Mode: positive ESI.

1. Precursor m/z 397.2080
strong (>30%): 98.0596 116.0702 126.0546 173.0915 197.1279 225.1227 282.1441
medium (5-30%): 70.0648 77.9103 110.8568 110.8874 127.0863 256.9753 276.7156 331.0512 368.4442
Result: Likely formula C18H28N4O6 ([M+H]+, ion C18H29N4O6+). Likely class: Polypeptides. Estimated probability 0.95. RT 278 s. CE 35.
Ranked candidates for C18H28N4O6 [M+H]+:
CC(C)C(NC(=O)C1CCCN1C=O)C(=O)NCC(=O)N1CCCC1C(=O)O (in silico): 0.20
not listed: 0.80
Peaks:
282.1441 C13H20N3O4+
225.1227 C11H17N2O3+
197.1279 C10H17N2O2+
173.0915 C7H13N2O3+
127.0863 C6H11N2O+
126.0546 C6H8NO2+
116.0702 C5H10NO2+
98.0596 C5H8NO+
70.0648 C4H8N+

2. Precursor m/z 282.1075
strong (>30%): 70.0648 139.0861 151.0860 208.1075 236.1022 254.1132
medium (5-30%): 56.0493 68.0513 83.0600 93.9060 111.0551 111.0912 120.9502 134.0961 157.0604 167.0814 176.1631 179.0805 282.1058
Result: Likely formula C12H15N3O5 ([M+H]+, ion C12H16N3O5+). Likely class: Carboxylic acids and derivatives. Estimated probability 0.72. RT 280 s. CE 35.
Peaks:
282.1058 precursor
254.1132 C11H16N3O4+ (loss of CO)
236.1022 C11H14N3O3+ (loss of CH2O2)
208.1075 C10H14N3O2+ (loss of C2H2O3)
179.0805 C9H11N2O2+
167.0814 C8H11N2O2+
157.0604 C6H9N2O3+
151.0860 C8H11N2O+
139.0861 C7H11N2O+
134.0961 C9H12N+
111.0912 C6H11N2+
111.0551 C5H7N2O+
83.0600 C4H7N2+
70.0648 C4H8N+
56.0493 C3H6N+

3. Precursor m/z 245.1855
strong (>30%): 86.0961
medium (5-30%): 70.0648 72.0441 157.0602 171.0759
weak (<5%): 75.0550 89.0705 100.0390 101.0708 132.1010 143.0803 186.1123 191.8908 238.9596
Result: Best ion formula, uncertain: C12H25N2O3+. Likely class: Carboxylic acids and derivatives. Estimated probability 0.73. RT 295 s. CE 35.
Peaks:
143.0803 C6H11N2O2+
101.0708 C4H9N2O+
89.0705 C3H9N2O+
86.0961 C5H12N+
75.0550 C2H7N2O+
72.0441 C3H6NO+
70.0648 C4H8N+

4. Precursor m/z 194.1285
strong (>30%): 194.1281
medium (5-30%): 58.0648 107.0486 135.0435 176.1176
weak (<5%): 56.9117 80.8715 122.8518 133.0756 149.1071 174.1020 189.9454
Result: Composition C10H16N3O+; not identified further. Estimated probability 0.98. RT 289 s. CE 35.
Peaks:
194.1281 precursor
176.1176 C10H14N3+ (loss of H2O)
149.1071 C9H13N2+ (loss of CH3NO)
133.0756 C8H9N2+ (loss of C2H7NO)
107.0486 C7H7O+ (loss of C3H9N3)
58.0648 C3H8N+

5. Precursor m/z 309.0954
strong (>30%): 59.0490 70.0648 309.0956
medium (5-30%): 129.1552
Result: Likely formula C11H18N4O4 ([M+K]+, ion C11H18KN4O4+). Likely class: Carboxylic acids and derivatives. This ion alone may not settle the call. Estimated probability 0.90. RT 286 s. CE 35.
Peaks:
309.0956 precursor
70.0648 C4H8N+
59.0490 C3H7O+

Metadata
Sample origin: Homo sapiens
MS platform: Obitrap ID-X Tribrid
Study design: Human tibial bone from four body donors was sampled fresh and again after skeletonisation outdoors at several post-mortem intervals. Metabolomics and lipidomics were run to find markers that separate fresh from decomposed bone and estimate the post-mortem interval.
Clinical group: deceased body donor
Decomposition stage: Skeletonised
Method: HILIC, positive ESI, metabolomics
Time: 790 days post-mortem
Material: tibial bone
Project: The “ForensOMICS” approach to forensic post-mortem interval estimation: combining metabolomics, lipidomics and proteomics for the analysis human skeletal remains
